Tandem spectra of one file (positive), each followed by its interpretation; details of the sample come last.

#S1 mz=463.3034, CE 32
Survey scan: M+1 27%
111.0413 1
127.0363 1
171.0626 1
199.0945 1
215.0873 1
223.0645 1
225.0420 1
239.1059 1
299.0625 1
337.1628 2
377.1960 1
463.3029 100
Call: Likely formula C25H44O6 ([M+Na]+, ion C25H44NaO6+). Class: Benzene and substituted derivatives. Estimated probability 0.98. It comes off at 15.5 min.
Ranked candidates for C25H44O6 [M+Na]+: CCCCCCC(C)(C)c1ccc(OCCOCCOCCOCCOCCO)cc1: 0.17 | CCC(C)(C)CC(C)(C)c1ccc(OCCOCCOCCOCCOCCO)cc1 (in silico): 0.03 | not listed: 0.80
Peaks: 111.0413 C4H8NaO2+ | 127.0363 C4H8NaO3+ | 171.0626 C6H12NaO4+ | 199.0945 C8H16NaO4+ | 337.1628 C16H26NaO6+ | 463.3029 C25H44NaO6+ precursor

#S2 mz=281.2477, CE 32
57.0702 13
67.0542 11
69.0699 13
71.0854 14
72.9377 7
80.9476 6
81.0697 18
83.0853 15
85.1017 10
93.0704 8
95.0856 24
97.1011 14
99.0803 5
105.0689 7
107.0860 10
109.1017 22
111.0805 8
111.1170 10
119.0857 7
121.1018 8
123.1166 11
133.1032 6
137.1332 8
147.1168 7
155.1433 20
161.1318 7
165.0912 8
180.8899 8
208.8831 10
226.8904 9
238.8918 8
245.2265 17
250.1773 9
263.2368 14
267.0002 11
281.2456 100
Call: C18H32O2, [M+H]+: FA 18:2 or an isomer (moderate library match). Compound class: fatty acid. It comes off at 15.5 min.
Peaks: 57.0702 C4H9+ | 67.0542 C5H7+ | 69.0699 C5H9+ | 71.0854 C5H11+ | 81.0697 C6H9+ | 83.0853 C6H11+ | 85.1017 C6H13+ | 93.0704 C7H9+ | 95.0856 C7H11+ | 97.1011 C7H13+ | 99.0803 C6H11O+ | 107.0860 C8H11+ | 109.1017 C8H13+ | 111.0805 C7H11O+ | 111.1170 C8H15+ | 119.0857 C9H11+ | 121.1018 C9H13+ | 123.1166 C9H15+ | 137.1332 C10H17+ | 147.1168 C11H15+ | 245.2265 C18H29+ (loss of 2 H2O) | 263.2368 C18H31O+ (loss of H2O) | 281.2456 C18H33O2+ precursor

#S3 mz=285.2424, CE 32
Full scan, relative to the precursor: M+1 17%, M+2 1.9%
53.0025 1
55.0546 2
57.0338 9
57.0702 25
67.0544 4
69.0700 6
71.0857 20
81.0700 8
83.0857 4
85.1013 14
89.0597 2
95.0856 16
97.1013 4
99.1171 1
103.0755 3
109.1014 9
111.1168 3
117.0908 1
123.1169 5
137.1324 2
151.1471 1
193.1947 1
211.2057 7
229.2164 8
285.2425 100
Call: Ion formula C17H33O3+; adduct and structure open. Class: Glycerolipids. Estimated probability 1.00. It comes off at 15.5 min.
Peaks: 55.0546 C4H7+ | 57.0338 C3H5O+ | 57.0702 C4H9+ | 67.0544 C5H7+ | 69.0700 C5H9+ | 71.0857 C5H11+ | 81.0700 C6H9+ | 83.0857 C6H11+ | 85.1013 C6H13+ | 95.0856 C7H11+ | 97.1013 C7H13+ | 103.0755 C5H11O2+ | 109.1014 C8H13+ | 111.1168 C8H15+ | 117.0908 C6H13O2+ | 123.1169 C9H15+ | 137.1324 C10H17+ | 211.2057 C14H27O+ (loss of C3H6O2) | 229.2164 C14H29O2+ (loss of C3H4O) | 285.2425 C17H33O3+ precursor

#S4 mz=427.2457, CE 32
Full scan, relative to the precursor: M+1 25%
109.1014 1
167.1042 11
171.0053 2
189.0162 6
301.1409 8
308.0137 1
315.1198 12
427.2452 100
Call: Likely formula C24H36O5 ([M+Na]+, ion C24H36NaO5+). Class: Benzene and substituted derivatives. Estimated probability 0.98. It comes off at 15.6 min.
Ranked candidates for C24H36O5 [M+Na]+: CCCCC(CC)COC(=O)c1ccccc1C(=O)OCC(CC)CCC(C)=O (in silico): 0.08 | 2-O-octanoyl 1-O-octyl benzene-1,2-dicarboxylate, CCCCCCCCOC(=O)c1ccccc1C(=O)OC(=O)CCCCCCC: 0.05 | not listed: 0.87
Peaks: 109.1014 C8H13+ | 167.1042 C8H16NaO2+ | 189.0162 C8H6NaO4+ | 301.1409 C16H22NaO4+ | 315.1198 C16H20NaO5+ | 427.2452 C24H36NaO5+ precursor

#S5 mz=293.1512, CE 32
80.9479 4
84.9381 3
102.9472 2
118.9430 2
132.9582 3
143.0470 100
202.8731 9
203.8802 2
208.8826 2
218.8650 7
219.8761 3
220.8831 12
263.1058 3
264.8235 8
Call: Ion formula C18H22NaO2+; adduct and structure open. This ion alone may not settle the call. Estimated probability 0.98. It comes off at 15.6 min.
Peaks: 143.0470 C8H8NaO+

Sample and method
Source: Homo sapiens
MS platform: Thermo Q Exactive HF-X Orbitrap
Study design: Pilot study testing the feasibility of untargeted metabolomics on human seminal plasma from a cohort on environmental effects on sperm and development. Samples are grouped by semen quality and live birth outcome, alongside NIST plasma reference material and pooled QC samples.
Sample: birth outcome: Not-live birth; material: seminal plasma; clinical group: low semen quality; chromatography: Reversed phase; Acquity UPLC HSS T3 C18 (100 x 2.1mm, 1.8um); seminal quality: LSQ
Study: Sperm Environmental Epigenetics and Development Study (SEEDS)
